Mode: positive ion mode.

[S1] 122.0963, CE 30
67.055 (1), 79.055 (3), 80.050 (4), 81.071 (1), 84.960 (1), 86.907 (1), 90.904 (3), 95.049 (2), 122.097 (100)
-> Ion formula C8H12N+; adduct and structure open. It comes off at 354 s.
Peaks:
122.097: C8H12N+ precursor
81.071: C6H9+ (loss of C2H3N)
80.050: C5H6N+ (loss of C3H6)
79.055: C6H7+ (loss of C2H5N)
67.055: C5H7+ (loss of C3H5N)

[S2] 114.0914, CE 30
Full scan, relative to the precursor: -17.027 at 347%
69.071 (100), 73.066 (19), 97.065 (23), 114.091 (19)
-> Ion formula C6H12NO+; adduct and structure open. It comes off at 357 s.
Peaks:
114.091: C6H12NO+ precursor
97.065: C6H9O+ (loss of NH3)
73.066: C4H9O+ (loss of C2H3N)
69.071: C5H9+ (loss of CH3NO)

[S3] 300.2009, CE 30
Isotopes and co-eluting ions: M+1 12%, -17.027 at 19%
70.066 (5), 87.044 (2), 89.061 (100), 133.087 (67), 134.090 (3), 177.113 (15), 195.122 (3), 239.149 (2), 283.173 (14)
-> [M+NH4]+ of C12H26O7: Hexaethylene glycol, OCCOCCOCCOCCOCCOCCO. Likely class: Organooxygen compounds. It comes off at 371 s.
Peaks:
133.087: C6H13O3+ (*CCOCCOCCO)
89.061: C4H9O2+ (*CCOCCO)
Candidates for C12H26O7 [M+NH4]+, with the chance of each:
Hexaethylene glycol, OCCOCCOCCOCCOCCOCCO (0.94)
none of these (0.06)

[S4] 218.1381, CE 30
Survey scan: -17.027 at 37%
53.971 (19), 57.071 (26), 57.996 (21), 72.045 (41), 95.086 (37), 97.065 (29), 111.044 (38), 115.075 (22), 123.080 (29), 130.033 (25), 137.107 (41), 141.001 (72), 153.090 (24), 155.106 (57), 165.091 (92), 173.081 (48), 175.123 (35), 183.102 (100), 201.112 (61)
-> Ion formula C10H20NO4+; adduct and structure open. It comes off at 371 s.
Peaks:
201.112: C10H17O4+ (loss of NH3)
183.102: C10H15O3+ (loss of H2O + NH3)
173.081: C8H13O4+ (loss of C2H7N)
165.091: C10H13O2+ (loss of 2 H2O + NH3)
123.080: C8H11O+ (loss of C2H9NO3)
115.075: C6H11O2+
111.044: C6H7O2+
97.065: C6H9O+
95.086: C7H11+
57.071: C4H9+

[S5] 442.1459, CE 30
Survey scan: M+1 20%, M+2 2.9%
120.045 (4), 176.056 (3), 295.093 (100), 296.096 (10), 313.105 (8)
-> Level 2: folic acid | C19H19N7O6 | [M+H]+ | Nc1nc(=O)c2nc(CNc3ccc(C(=O)NC(CCC(=O)O)C(=O)O)cc3)cnc2[nH]1. Class: Organic acids and derivatives > Carboxylic acids and derivatives. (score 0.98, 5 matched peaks). It comes off at 375 s.
Peaks:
313.105: C14H13N6O3+
295.093: C13H15N2O6+
120.045: C7H6NO+

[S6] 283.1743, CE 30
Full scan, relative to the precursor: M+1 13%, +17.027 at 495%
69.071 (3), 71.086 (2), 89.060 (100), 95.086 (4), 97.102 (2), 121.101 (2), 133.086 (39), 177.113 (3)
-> Neutral formula C12H26O7 ([M+H]+); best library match Hexaethylene glycol, SMILES OCCOCCOCCOCCOCCOCCO. (Organooxygen compounds). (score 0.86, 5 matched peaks). It comes off at 377 s.
Peaks:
177.113: C8H17O4+ (*CCOCCOCCOCCO)
133.086: C6H13O3+ (*CCOCCOCCO)
89.060: C4H9O2+ (*CCOCCO)

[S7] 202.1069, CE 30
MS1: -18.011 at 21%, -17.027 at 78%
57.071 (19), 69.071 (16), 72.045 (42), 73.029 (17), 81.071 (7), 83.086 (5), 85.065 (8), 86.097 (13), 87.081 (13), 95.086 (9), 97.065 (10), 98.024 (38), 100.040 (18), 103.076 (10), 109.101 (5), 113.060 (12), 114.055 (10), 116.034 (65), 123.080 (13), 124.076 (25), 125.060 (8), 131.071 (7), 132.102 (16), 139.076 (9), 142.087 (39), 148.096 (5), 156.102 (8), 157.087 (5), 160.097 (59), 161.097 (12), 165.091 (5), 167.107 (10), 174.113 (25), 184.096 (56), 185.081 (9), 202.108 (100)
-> Ion formula C9H16NO4+; adduct and structure open. Likely class: Organooxygen compounds. May be an in-source fragment. It comes off at 382 s.
Peaks:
202.108: C9H16NO4+ precursor
185.081: C9H13O4+ (loss of NH3)
174.113: C8H16NO3+ (loss of CO)
160.097: C7H14NO3+ (loss of C2H2O)
157.087: C8H13O3+ (loss of CH3NO)
156.102: C8H14NO2+ (loss of CH2O2)
142.087: C7H12NO2+ (loss of C2H4O2)
139.076: C8H11O2+ (loss of CH5NO2)
132.102: C6H14NO2+ (loss of C3H2O2)
131.071: C6H11O3+ (loss of C3H5NO)
125.060: C7H9O2+ (loss of C2H7NO2)
124.076: C7H10NO+ (loss of C2H6O3)
123.080: C8H11O+ (loss of CH5NO3)
116.034: C4H6NO3+ (loss of C5H10O)
114.055: C5H8NO2+ (loss of C4H8O2)
113.060: C6H9O2+ (loss of C3H7NO2)
109.101: C8H13+ (loss of CH3NO4)
103.076: C5H11O2+ (loss of C4H5NO2)
100.040: C4H6NO2+
98.024: C4H4NO2+
97.065: C6H9O+
95.086: C7H11+
87.081: C5H11O+
86.097: C5H12N+
85.065: C5H9O+
83.086: C6H11+
81.071: C6H9+
73.029: C3H5O2+
72.045: C3H6NO+
69.071: C5H9+
57.071: C4H9+

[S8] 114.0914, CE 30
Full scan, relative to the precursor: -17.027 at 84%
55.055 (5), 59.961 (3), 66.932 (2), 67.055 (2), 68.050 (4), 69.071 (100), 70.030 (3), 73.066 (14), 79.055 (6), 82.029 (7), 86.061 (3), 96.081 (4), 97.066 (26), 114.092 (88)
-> Ion formula C6H12NO+; adduct and structure open. It comes off at 395 s.
Peaks:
114.092: C6H12NO+ precursor
97.066: C6H9O+ (loss of NH3)
79.055: C6H7+ (loss of H2O + NH3)
73.066: C4H9O+ (loss of C2H3N)
69.071: C5H9+ (loss of CH3NO)
55.055: C4H7+ (loss of C2H5NO)

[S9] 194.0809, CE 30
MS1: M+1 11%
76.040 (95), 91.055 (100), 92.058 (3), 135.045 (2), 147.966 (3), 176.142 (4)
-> [M+H]+ of C10H11NO3: Phenylacetylglycine, O=C(O)CNC(=O)Cc1ccccc1. Likely class: Carboxylic acids and derivatives. It comes off at 401 s.
Peaks:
91.055: C7H7+ benzyl/tropylium
76.040: C2H6NO2+
Candidates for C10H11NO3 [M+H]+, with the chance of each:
Phenylacetylglycine, O=C(O)CNC(=O)Cc1ccccc1 (0.93)
none of these (0.07)

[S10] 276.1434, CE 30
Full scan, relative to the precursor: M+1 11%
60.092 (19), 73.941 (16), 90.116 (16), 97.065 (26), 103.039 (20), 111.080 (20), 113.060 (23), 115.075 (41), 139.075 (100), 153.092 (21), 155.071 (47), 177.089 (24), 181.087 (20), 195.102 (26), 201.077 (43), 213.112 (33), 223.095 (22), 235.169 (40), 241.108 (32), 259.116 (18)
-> Ion C12H22NO6+, likely [M+NH4]+ of C12H18O6; structure open. It comes off at 403 s.
Peaks:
241.108: C12H17O5+ (loss of H2O + NH3)
201.077: C9H13O5+ (loss of C3H9NO)
195.102: C11H15O3+ (loss of CH7NO3)
181.087: C10H13O3+ (loss of C2H9NO3)
155.071: C8H11O3+
153.092: C9H13O2+
139.075: C8H11O2+
115.075: C6H11O2+
113.060: C6H9O2+
111.080: C7H11O+
103.039: C4H7O3+
97.065: C6H9O+

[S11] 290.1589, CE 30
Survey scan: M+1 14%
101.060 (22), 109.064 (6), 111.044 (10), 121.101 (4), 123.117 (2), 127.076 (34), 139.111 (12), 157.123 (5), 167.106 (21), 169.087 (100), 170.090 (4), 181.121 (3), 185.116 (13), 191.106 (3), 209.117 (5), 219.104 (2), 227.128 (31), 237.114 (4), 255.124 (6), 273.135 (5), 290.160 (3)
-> Ion C13H24NO6+, likely [M+NH4]+ of C13H20O6; structure open. It comes off at 405 s.
Peaks:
290.160: C13H24NO6+ precursor
273.135: C13H21O6+ (loss of NH3)
255.124: C13H19O5+ (loss of H2O + NH3)
237.114: C13H17O4+ (loss of 2 H2O + NH3)
227.128: C12H19O4+ (loss of CH5NO2)
209.117: C12H17O3+ (loss of CH7NO3)
169.087: C9H13O3+
167.106: C10H15O2+
157.123: C9H17O2+
127.076: C7H11O2+
121.101: C9H13+
111.044: C6H7O2+
109.064: C7H9O+
101.060: C5H9O2+
Candidates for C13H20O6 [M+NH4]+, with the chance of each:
6,8-dioxotridecanedioic acid, O=C(O)CCCCC(=O)CC(=O)CCCCC(=O)O (0.05)
CCC1CC(=O)OC(C)CC(=O)OC(C)CC(=O)O1 (0.03)
CC(C)(CC(=O)CC(=O)CC(C)(C)C(=O)O)C(=O)O (in silico) (0.03)
none of these (0.89)

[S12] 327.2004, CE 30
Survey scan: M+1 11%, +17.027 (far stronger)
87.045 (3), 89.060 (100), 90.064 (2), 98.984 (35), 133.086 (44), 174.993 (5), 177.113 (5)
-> [M+H]+ of C14H30O8: heptaethylene glycol, OCCOCCOCCOCCOCCOCCOCCO. Likely class: Organooxygen compounds. It comes off at 413 s.
Peaks:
177.113: C8H17O4+ (*CCOCCOCCOCCO)
133.086: C6H13O3+ (*CCOCCOCCO)
89.060: C4H9O2+ (*CCOCCO)
Candidates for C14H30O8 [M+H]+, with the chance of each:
heptaethylene glycol, OCCOCCOCCOCCOCCOCCOCCO (0.96)
none of these (0.04)

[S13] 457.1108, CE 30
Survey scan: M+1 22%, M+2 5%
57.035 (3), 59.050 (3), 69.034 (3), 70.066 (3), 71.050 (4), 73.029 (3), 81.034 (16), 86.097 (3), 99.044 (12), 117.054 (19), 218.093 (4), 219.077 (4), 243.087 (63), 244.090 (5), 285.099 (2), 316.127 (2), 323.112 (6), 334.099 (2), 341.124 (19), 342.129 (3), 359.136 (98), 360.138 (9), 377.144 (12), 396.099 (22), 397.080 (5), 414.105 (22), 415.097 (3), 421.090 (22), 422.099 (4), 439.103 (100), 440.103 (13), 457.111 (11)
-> Neutral formula C17H21N4O9P ([M+H]+); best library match flavin mononucleotide, SMILES Cc1cc2nc3c(O)nc(=O)nc-3n(CC(O)C(O)C(O)COP(=O)(O)O)c2cc1C. (Nucleosides, nucleotides, and analogues / Flavin nucleotides). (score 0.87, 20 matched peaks). It comes off at 413 s.
Peaks:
457.111: C17H22N4O9P+ precursor
439.103: C17H20N4O8P+ (loss of H2O)
359.136: C17H19N4O5+ (*CC(O)C(O)C(O)Cn1c2nc(=O)nc(O)c-2nc2cc(C)c(C)cc21)
285.099: C14H13N4O3+ (*C(O)Cn1c2nc(=O)nc(O)c-2nc2cc(C)c(C)cc21)
117.054: C5H9O3+
99.044: C5H7O2+
81.034: C5H5O+
71.050: C4H7O+
70.066: C4H8N+
69.034: C4H5O+
59.050: C3H7O+
57.035: C3H5O+

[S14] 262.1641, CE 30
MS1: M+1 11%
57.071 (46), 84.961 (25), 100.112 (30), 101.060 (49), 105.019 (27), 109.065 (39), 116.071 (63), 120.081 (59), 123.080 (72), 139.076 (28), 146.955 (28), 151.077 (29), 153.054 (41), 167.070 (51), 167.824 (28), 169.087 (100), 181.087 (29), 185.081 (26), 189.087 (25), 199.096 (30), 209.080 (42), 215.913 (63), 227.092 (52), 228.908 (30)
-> Ion formula C12H24NO5+; adduct and structure open. It comes off at 414 s.
Peaks:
185.081: C9H13O4+ (loss of C3H11NO)
181.087: C10H13O3+ (loss of C2H11NO2)
169.087: C9H13O3+ (loss of C3H11NO2)
167.070: C9H11O3+ (loss of C3H13NO2)
151.077: C9H11O2+
139.076: C8H11O2+
123.080: C8H11O+
109.065: C7H9O+
105.019: C3H5O4+
101.060: C5H9O2+
57.071: C4H9+

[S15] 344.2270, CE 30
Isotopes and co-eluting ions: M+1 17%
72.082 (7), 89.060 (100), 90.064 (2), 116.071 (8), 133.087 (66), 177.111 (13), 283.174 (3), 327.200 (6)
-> [M+NH4]+ of C14H30O8: heptaethylene glycol, OCCOCCOCCOCCOCCOCCOCCO. Likely class: Organooxygen compounds. It comes off at 418 s.
Peaks:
133.087: C6H13O3+ (*CCOCCOCCO)
89.060: C4H9O2+ (*CCOCCO)
Candidates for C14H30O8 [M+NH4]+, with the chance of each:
heptaethylene glycol, OCCOCCOCCOCCOCCOCCOCCO (0.96)
none of these (0.04)

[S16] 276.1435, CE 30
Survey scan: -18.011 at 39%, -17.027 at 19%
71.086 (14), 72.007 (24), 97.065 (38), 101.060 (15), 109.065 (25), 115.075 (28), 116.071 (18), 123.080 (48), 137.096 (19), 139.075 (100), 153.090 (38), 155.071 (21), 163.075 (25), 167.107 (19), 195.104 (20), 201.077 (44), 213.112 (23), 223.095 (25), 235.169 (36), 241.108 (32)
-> Ion C12H22NO6+, likely [M+NH4]+ of C12H18O6; structure open. It comes off at 428 s.
Peaks:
241.108: C12H17O5+ (loss of H2O + NH3)
201.077: C9H13O5+ (loss of C3H9NO)
167.107: C10H15O2+
163.075: C10H11O2+
155.071: C8H11O3+
139.075: C8H11O2+
137.096: C9H13O+
123.080: C8H11O+
115.075: C6H11O2+
109.065: C7H9O+
101.060: C5H9O2+
97.065: C6H9O+
71.086: C5H11+

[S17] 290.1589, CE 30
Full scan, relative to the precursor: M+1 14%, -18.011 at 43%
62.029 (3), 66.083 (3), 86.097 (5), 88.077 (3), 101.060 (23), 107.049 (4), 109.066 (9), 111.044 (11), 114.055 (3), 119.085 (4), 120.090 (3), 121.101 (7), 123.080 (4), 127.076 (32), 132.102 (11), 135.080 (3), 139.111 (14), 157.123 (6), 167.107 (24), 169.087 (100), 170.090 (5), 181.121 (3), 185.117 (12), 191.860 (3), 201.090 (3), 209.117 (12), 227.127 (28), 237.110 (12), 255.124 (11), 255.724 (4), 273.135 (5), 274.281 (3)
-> Ion C13H24NO6+, likely [M+NH4]+ of C13H20O6; structure open. It comes off at 437 s.
Peaks:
273.135: C13H21O6+ (loss of NH3)
255.124: C13H19O5+ (loss of H2O + NH3)
209.117: C12H17O3+ (loss of CH7NO3)
169.087: C9H13O3+
167.107: C10H15O2+
157.123: C9H17O2+
139.111: C9H15O+
127.076: C7H11O2+
123.080: C8H11O+
121.101: C9H13+
119.085: C9H11+
111.044: C6H7O2+
109.066: C7H9O+
107.049: C7H7O+
101.060: C5H9O2+
Candidates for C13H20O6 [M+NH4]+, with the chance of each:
6,8-dioxotridecanedioic acid, O=C(O)CCCCC(=O)CC(=O)CCCCC(=O)O (0.05)
CCC1CC(=O)OC(C)CC(=O)OC(C)CC(=O)O1 (0.03)
CC(C)(CC(=O)CC(=O)CC(C)(C)C(=O)O)C(=O)O (in silico) (0.03)
none of these (0.89)

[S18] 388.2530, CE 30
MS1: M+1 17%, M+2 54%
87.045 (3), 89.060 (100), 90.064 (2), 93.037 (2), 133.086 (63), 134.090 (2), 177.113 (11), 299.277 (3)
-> [M+NH4]+ of C16H34O9: Octaethylene glycol, OCCOCCOCCOCCOCCOCCOCCOCCO. Likely class: Organooxygen compounds. It comes off at 442 s.
Peaks:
177.113: C8H17O4+ (*CCOCCOCCOCCO)
133.086: C6H13O3+ (*CCOCCOCCO)
89.060: C4H9O2+ (*CCOCCO)
Candidates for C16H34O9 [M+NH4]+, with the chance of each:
Octaethylene glycol, OCCOCCOCCOCCOCCOCCOCCOCCO (0.90)
none of these (0.10)

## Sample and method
Source: Homo sapiens
Acquired on: Agilent 6545 QTOF
This injection: strain: MDA-MB-231; genotype: control (empty vector); material: breast cancer cells; extract: 80% methanol; chromatography: Reversed phase; Agilent InfityLab Poroshell 120 SB-C18 (100 x 2.1mm, 2.7um)
Data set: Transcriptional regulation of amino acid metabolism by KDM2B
